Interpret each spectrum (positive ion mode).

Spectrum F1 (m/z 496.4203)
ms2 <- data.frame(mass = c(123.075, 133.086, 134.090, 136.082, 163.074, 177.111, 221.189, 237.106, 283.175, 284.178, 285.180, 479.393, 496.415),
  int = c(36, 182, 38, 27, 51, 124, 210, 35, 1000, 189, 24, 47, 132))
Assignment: C26H58NO7+; most likely C26H54O7 as [M+NH4]+. No structure assigned. Elutes at 7.7 min.
Peaks:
221.189: C15H25O+
283.175: C12H27O7+
479.393: C26H55O7+ loss of NH3
496.415: C26H58NO7+ precursor
Ranked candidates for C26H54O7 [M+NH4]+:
3,6,9,12,15,18-Hexaoxadotriacontan-1-ol, CCCCCCCCCCCCCCOCCOCCOCCOCCOCCOCCO, p=28%
CCCCCCCCCCCCC(C)OCCOCCOCCOCCOCCOCCO (in silico), p=5%
not listed, p=67%

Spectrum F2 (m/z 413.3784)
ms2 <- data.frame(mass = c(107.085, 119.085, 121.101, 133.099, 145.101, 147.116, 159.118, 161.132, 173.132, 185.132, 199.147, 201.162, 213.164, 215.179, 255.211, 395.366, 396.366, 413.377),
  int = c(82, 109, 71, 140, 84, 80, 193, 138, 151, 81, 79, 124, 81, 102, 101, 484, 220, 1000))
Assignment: Composition C29H49O+; not identified further. Class: Steroids and steroid derivatives. Elutes at 7.0 min.
Peaks:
107.085: C8H11+
119.085: C9H11+
121.101: C9H13+
145.101: C11H13+
159.118: C12H15+
161.132: C12H17+
173.132: C13H17+
185.132: C14H17+
199.147: C15H19+
201.162: C15H21+
213.164: C16H21+
215.179: C16H23+
255.211: C19H27+
395.366: C29H47+ loss of H2O
413.377: C29H49O+ precursor

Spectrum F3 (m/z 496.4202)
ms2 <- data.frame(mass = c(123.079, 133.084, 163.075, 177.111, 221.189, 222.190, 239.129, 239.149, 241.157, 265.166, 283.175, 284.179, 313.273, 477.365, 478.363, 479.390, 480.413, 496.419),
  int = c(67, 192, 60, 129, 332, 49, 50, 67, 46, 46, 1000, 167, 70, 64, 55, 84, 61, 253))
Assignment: C26H58NO7+; most likely C26H54O7 as [M+NH4]+. No structure assigned. Elutes at 7.8 min.
Peaks:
163.075: C10H11O2+
221.189: C15H25O+
239.149: C10H23O6+
265.166: C12H25O6+
283.175: C12H27O7+
496.419: C26H58NO7+ precursor
Ranked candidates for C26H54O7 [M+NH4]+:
3,6,9,12,15,18-Hexaoxadotriacontan-1-ol, CCCCCCCCCCCCCCOCCOCCOCCOCCOCCOCCO, p=28%
CCCCCCCCCCCCC(C)OCCOCCOCCOCCOCCOCCO (in silico), p=5%
not listed, p=67%

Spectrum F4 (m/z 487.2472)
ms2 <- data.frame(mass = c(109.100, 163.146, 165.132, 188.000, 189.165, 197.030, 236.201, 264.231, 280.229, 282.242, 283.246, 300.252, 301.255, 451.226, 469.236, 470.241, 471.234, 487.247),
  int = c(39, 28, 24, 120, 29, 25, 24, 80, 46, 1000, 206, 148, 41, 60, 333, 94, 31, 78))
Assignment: No confident match or formula. Elutes at 3.3 min.

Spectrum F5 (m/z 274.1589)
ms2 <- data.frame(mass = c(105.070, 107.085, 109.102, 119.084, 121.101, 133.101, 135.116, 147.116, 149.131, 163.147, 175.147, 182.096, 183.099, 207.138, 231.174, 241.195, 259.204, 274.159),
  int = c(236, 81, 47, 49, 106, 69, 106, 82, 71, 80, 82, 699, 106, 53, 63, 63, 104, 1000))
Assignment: C20H20N+; most likely C20H19N as [M+H]+. No structure assigned. Class: Benzene and substituted derivatives. Elutes at 6.9 min.
Peaks:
105.070: C8H9+
107.085: C8H11+
109.102: C8H13+
121.101: C9H13+
133.101: C10H13+
135.116: C10H15+
147.116: C11H15+
182.096: C13H12N+ loss of C7H8
274.159: C20H20N+ precursor

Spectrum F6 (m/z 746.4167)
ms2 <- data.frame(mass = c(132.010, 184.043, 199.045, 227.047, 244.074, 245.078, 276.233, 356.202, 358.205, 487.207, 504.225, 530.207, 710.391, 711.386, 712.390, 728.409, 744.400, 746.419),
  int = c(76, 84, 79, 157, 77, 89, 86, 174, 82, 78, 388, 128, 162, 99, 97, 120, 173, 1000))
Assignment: No confident match or formula. Elutes at 6.5 min.

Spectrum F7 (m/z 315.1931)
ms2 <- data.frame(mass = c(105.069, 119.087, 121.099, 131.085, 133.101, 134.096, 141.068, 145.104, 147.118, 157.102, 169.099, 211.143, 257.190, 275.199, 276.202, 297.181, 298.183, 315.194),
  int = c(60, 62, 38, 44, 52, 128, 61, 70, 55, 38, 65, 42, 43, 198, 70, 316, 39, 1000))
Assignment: C18H28NaO3+; most likely C18H28O3 as [M+Na]+. No structure assigned. Elutes at 4.3 min.
Peaks:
105.069: C8H9+
131.085: C10H11+
133.101: C10H13+
257.190: C18H25O+ loss of H3NaO2
297.181: C18H26NaO2+ loss of H2O
315.194: C18H28NaO3+ precursor

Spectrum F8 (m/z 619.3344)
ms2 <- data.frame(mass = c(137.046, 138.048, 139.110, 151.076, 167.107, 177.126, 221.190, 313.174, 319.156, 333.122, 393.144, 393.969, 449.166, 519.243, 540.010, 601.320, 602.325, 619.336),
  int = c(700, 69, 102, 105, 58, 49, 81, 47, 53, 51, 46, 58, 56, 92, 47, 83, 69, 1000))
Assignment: Formula C33H40F2N8O2 ([M+H]+), rings plus double bonds: 17. No structure assigned. Elutes at 4.8 min.
Peaks:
151.076: C9H11O2+
167.107: C10H15O2+
313.174: C21H23F2+
393.144: C20H18FN6O2+
449.166: C22H19F2N8O+
519.243: C27H29F2N8O+
601.320: C33H39F2N8O+ loss of H2O
619.336: C33H41F2N8O2+ precursor

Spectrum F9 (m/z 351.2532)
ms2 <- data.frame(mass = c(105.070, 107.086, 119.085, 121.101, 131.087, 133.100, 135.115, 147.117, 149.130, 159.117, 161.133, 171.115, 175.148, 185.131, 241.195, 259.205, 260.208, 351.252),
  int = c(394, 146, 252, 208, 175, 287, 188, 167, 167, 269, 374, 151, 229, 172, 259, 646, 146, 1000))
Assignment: Composition C21H35O4+; not identified further. Elutes at 4.1 min.
Peaks:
105.070: C8H9+
107.086: C8H11+
119.085: C9H11+
121.101: C9H13+
131.087: C10H11+
147.117: C11H15+
159.117: C12H15+
161.133: C12H17+
175.148: C13H19+
185.131: C14H17+
241.195: C18H25+
259.205: C18H27O+ loss of C3H8O3
351.252: C21H35O4+ precursor

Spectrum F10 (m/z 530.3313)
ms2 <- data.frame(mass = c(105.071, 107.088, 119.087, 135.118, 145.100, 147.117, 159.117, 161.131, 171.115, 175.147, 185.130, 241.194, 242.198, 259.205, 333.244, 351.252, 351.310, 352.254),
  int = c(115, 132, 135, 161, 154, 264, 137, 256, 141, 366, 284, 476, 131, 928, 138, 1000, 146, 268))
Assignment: C27H48NO9+; most likely C27H44O9 as [M+NH4]+. No structure assigned. Elutes at 4.2 min.
Peaks:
145.100: C11H13+
147.117: C11H15+
159.117: C12H15+
161.131: C12H17+
175.147: C13H19+
241.194: C18H25+
259.205: C18H27O+
333.244: C21H33O3+
351.252: C21H35O4+

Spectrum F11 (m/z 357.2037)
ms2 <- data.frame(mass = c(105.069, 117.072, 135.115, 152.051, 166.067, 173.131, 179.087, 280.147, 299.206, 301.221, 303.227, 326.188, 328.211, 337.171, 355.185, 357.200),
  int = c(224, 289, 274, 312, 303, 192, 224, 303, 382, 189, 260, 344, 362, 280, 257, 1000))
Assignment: Not annotated. Elutes at 4.3 min.

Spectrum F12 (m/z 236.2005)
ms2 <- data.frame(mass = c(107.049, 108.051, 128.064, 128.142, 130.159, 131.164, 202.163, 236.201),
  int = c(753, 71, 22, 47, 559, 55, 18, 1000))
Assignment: C15H26NO+; most likely C15H25NO as [M+H]+. No structure assigned. Elutes at 2.9 min.
Peaks:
107.049: C7H7O+
128.142: C8H18N+
130.159: C8H20N+
236.201: C15H26NO+ precursor
Ranked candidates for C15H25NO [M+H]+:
2-[(dibutylamino)methyl]phenol, CCCCN(CCCC)Cc1ccccc1O, p=18%
2-[(octylamino)methyl]phenol, CCCCCCCCNCc1ccccc1O, p=7%
4-[(octylamino)methyl]phenol, CCCCCCCCNCc1ccc(O)cc1, p=4%
2-[[bis(2-methylpropyl)amino]methyl]phenol, CC(C)CN(Cc1ccccc1O)CC(C)C, p=4%
2-[(2-ethylhexylamino)methyl]phenol, CCCCC(CC)CNCc1ccccc1O, p=3%
not listed, p=64%

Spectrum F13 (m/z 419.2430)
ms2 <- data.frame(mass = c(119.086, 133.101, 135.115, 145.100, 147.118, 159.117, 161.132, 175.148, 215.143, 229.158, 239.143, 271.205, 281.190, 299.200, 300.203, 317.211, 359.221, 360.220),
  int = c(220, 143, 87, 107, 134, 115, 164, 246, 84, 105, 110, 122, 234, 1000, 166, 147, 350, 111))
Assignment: Composition C24H35O6+; not identified further. Elutes at 7.0 min.
Peaks:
119.086: C9H11+
133.101: C10H13+
145.100: C11H13+
159.117: C12H15+
161.132: C12H17+
175.148: C13H19+
215.143: C15H19O+
229.158: C16H21O+
239.143: C17H19O+
271.205: C19H27O+
281.190: C20H25O+
299.200: C20H27O2+
317.211: C20H29O3+
359.221: C22H31O4+ loss of C2H4O2

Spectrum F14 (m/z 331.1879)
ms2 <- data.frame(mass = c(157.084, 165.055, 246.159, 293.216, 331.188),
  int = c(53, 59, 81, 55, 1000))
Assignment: Composition C18H28NaO4+; not identified further. Elutes at 4.9 min.
Peaks:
157.084: C6H14NaO3+
165.055: C9H9O3+
331.188: C18H28NaO4+ precursor

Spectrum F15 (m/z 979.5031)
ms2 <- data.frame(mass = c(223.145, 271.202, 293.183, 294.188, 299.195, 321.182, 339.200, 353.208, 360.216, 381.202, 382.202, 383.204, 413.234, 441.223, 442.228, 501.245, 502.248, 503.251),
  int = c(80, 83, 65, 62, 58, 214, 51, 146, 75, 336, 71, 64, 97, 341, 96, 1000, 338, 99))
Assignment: Composition C52H76NaO16+; not identified further. Class: Prenol lipids. Elutes at 6.9 min.
Peaks:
271.202: C17H28NaO+
321.182: C20H26NaO2+
339.200: C15H31O8+
353.208: C21H30NaO3+
381.202: C22H30NaO4+
413.234: C25H33O5+

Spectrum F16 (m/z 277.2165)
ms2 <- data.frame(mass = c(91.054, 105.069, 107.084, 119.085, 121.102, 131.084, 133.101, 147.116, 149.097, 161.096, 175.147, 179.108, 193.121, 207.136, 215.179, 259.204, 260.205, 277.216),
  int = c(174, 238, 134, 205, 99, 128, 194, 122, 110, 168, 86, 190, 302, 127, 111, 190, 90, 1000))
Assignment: Composition C18H29O2+; not identified further. Elutes at 5.0 min.
Peaks:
91.054: C7H7+
105.069: C8H9+
119.085: C9H11+
121.102: C9H13+
133.101: C10H13+
147.116: C11H15+
149.097: C10H13O+
161.096: C11H13O+
175.147: C13H19+
193.121: C12H17O2+ loss of C6H12
215.179: C16H23+ loss of C2H6O2
259.204: C18H27O+ loss of H2O
277.216: C18H29O2+ precursor

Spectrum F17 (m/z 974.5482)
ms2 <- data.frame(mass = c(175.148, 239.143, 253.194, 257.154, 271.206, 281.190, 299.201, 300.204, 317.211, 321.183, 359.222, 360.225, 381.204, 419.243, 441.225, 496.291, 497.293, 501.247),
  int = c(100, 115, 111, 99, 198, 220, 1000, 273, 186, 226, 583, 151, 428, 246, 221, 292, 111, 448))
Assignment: Composition C52H80NO16+; not identified further. Another ion of the same compound would help confirm this. Elutes at 7.0 min.
Peaks:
175.148: C13H19+
239.143: C17H19O+
253.194: C19H25+
257.154: C17H21O2+
271.206: C19H27O+
281.190: C20H25O+
299.201: C20H27O2+
317.211: C20H29O3+
321.183: C22H25O2+
359.222: C22H31O4+
381.204: C24H29O4+
419.243: C24H35O6+
441.225: C26H33O6+
496.291: C26H42NO8+
501.247: C28H37O8+

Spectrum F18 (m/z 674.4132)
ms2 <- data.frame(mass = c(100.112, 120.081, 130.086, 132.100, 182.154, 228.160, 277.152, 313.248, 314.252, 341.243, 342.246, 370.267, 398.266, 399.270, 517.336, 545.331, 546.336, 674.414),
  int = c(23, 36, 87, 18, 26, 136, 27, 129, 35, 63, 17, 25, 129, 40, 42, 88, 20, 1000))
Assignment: C35H56N5O8+; most likely C35H55N5O8 as [M+H]+. No structure assigned. Elutes at 3.1 min.
Peaks:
100.112: C6H14N+
120.081: C8H10N+
130.086: C6H12NO2+
182.154: C11H20NO+
228.160: C12H22NO3+
313.248: C17H33N2O3+
341.243: C18H33N2O4+
370.267: C14H36N5O6+
545.331: C29H45N4O6+
674.414: C35H56N5O8+ precursor

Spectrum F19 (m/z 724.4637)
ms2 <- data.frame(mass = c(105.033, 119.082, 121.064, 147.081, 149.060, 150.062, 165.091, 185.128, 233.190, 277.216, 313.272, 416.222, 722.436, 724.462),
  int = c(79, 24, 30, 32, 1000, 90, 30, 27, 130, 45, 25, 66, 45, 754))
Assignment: C39H66NO11+; most likely C39H62O11 as [M+NH4]+. No structure assigned. Class: Benzene and substituted derivatives. Elutes at 7.8 min.
Peaks:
105.033: C7H5O+
149.060: C9H9O2+
233.190: C16H25O+
277.216: C18H29O2+
724.462: C39H66NO11+ precursor
Ranked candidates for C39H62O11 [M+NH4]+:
CCCCCCCCc1ccc(OCCOCCOCCOCCOCCOCCOCCOCCOCCOC(=O)c2ccccc2)cc1, p=43%
CC(C)(C)CC(C)(C)c1ccc(OCCOCCOCCOCCOCCOCCOCCOCCOCCOC(=O)c2ccccc2)cc1 (in silico), p=8%
not listed, p=49%

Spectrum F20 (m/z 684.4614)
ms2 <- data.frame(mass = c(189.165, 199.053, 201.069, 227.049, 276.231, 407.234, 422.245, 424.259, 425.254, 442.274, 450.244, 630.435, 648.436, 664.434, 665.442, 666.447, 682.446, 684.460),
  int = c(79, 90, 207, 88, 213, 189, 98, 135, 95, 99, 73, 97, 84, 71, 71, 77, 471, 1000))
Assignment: Formula only (level 4): C37H66NO8P, [M+H]+. Elutes at 4.7 min.
Peaks:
189.165: C14H21+
276.231: C18H30NO+
407.234: C23H36O4P+
422.245: C23H37NO4P+
424.259: C23H39NO4P+
442.274: C23H41NO5P+
648.436: C37H63NO6P+ loss of 2 H2O
665.442: C37H64NO7P+•
666.447: C37H65NO7P+ loss of H2O
684.460: C37H67NO8P+ precursor

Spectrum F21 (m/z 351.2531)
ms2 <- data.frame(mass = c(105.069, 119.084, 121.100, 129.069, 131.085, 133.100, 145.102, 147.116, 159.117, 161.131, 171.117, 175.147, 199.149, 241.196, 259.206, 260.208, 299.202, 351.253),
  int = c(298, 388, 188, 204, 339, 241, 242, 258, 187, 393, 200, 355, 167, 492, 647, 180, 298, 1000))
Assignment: Composition C21H35O4+; not identified further. Elutes at 4.2 min.
Peaks:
105.069: C8H9+
119.084: C9H11+
121.100: C9H13+
129.069: C10H9+
131.085: C10H11+
133.100: C10H13+
145.102: C11H13+
147.116: C11H15+
159.117: C12H15+
161.131: C12H17+
171.117: C13H15+
175.147: C13H19+
241.196: C18H25+
259.206: C18H27O+ loss of C3H8O3
299.202: C20H27O2+ loss of CH8O2
351.253: C21H35O4+ precursor

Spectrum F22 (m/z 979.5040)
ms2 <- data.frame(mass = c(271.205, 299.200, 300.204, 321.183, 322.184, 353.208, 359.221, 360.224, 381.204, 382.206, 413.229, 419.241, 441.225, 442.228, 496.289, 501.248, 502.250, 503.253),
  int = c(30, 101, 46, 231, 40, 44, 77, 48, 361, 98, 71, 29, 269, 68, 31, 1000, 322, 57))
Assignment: Composition C52H76NaO16+; not identified further. Class: Prenol lipids. Elutes at 7.0 min.
Peaks:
299.200: C20H27O2+
353.208: C21H30NaO3+

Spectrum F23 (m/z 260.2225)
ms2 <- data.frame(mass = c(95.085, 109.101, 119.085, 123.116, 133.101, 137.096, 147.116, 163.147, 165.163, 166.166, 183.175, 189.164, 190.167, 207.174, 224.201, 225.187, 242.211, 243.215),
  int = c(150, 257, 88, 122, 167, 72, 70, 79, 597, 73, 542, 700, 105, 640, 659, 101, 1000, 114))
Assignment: C14H30NO3+; most likely C14H29NO3 as [M+H]+. No structure assigned. Class: Fatty Acyls. Elutes at 3.0 min.
Peaks:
95.085: C7H11+
109.101: C8H13+
119.085: C9H11+
123.116: C9H15+
133.101: C10H13+
137.096: C9H13O+
147.116: C11H15+
163.147: C12H19+ loss of C2H11NO3
165.163: C12H21+ loss of C2H9NO3
183.175: C12H23O+ loss of C2H7NO2
189.164: C14H21+ loss of H9NO3
207.174: C14H23O+ loss of 2 H2O + NH3
224.201: C14H26NO+ loss of 2 H2O
242.211: C14H28NO2+ loss of H2O

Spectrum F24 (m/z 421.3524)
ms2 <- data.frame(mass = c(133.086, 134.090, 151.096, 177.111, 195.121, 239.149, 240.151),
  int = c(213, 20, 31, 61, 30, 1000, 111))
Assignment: C23H49O6+; most likely C23H48O6 as [M+H]+. No structure assigned. Class: Organooxygen compounds. Elutes at 7.2 min.
Peaks:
239.149: C10H23O6+
Ranked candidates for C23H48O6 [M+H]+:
2-[2-[2-[2-(2-tridecoxyethoxy)ethoxy]ethoxy]ethoxy]ethanol, CCCCCCCCCCCCCOCCOCCOCCOCCOCCO, p=46%
CC(C)CC(C)CC(C)CC(C)COCCOCCOCCOCCOCCO, p=4%
CC(C)CC(C)CCCC(C)CCOCCOCCOCCOCCOCCO, p=3%
not listed, p=47%

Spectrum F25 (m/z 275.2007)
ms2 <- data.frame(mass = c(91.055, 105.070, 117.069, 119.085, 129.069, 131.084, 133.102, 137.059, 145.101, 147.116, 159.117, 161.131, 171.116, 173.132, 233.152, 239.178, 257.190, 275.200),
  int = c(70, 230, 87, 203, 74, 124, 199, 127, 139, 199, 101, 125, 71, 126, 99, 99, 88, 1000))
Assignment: Composition C18H27O2+; not identified further. Elutes at 4.3 min.
Peaks:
91.055: C7H7+
105.070: C8H9+
117.069: C9H9+
119.085: C9H11+
129.069: C10H9+
137.059: C8H9O2+
145.101: C11H13+
147.116: C11H15+
159.117: C12H15+
171.116: C13H15+
173.132: C13H17+
239.178: C18H23+ loss of 2 H2O
257.190: C18H25O+ loss of H2O
275.200: C18H27O2+ precursor

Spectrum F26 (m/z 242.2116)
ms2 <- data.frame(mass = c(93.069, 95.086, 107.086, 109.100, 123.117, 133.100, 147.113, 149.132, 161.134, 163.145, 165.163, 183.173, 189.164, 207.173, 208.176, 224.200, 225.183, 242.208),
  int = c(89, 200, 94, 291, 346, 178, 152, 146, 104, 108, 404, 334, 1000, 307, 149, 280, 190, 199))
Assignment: Composition C14H28NO2+; not identified further. Elutes at 3.0 min.
Peaks:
95.086: C7H11+
107.086: C8H11+
109.100: C8H13+
123.117: C9H15+
133.100: C10H13+
149.132: C11H17+ loss of C3H11NO2
165.163: C12H21+ loss of C2H7NO2
183.173: C12H23O+ loss of C2H5NO
189.164: C14H21+ loss of 2 H2O + NH3
224.200: C14H26NO+ loss of H2O

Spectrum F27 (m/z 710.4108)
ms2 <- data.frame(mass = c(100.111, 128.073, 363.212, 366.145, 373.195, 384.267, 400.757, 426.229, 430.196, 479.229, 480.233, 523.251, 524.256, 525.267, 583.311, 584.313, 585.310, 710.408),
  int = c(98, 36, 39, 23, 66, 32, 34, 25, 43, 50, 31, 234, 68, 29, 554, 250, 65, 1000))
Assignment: C36H57N5NaO8+; most likely C36H57N5O8 as [M+Na]+. No structure assigned. Another ion of the same compound would help confirm this. Elutes at 3.2 min.
Peaks:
100.111: C6H14N+
426.229: C25H32NO5+
479.229: C24H32N4NaO5+
523.251: C26H36N4NaO6+
525.267: C26H38N4NaO6+
585.310: C28H44N5NaO7+•
710.408: C36H57N5NaO8+ precursor

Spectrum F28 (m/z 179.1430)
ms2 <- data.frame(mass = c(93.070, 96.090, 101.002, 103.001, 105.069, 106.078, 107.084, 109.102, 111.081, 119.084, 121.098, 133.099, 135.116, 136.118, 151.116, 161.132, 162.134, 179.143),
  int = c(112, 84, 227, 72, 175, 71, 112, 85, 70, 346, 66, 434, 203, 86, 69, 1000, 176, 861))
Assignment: Composition C12H19O+; not identified further. Another ion of the same compound would help confirm this. Elutes at 3.9 min.
Peaks:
93.070: C7H9+ loss of C5H10O
105.069: C8H9+ loss of C4H10O
107.084: C8H11+ loss of C4H8O
111.081: C7H11O+ loss of C5H8
135.116: C10H15+ loss of C2H4O
161.132: C12H17+ loss of H2O
179.143: C12H19O+ precursor

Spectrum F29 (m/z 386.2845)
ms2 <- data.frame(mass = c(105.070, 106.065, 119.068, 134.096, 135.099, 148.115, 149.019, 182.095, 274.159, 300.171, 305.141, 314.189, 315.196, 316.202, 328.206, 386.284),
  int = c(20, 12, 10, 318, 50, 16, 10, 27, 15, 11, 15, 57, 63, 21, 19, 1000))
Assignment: C28H36N+; most likely C28H35N as [M+H]+. No structure assigned. Class: Benzene and substituted derivatives. Elutes at 9.8 min.
Peaks:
105.070: C8H9+
134.096: C9H12N+
182.095: C13H12N+
274.159: C20H20N+
314.189: C23H24N+ loss of C5H12
315.196: C23H25N+•
328.206: C24H26N+ loss of C4H10
386.284: C28H36N+ precursor

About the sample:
Organism: Cyanobacteria
Instrument: maXis
Study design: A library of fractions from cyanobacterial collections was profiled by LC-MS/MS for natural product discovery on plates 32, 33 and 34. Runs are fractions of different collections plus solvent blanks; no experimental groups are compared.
Title: Cyanobacteria Plate 32 33 34
Repository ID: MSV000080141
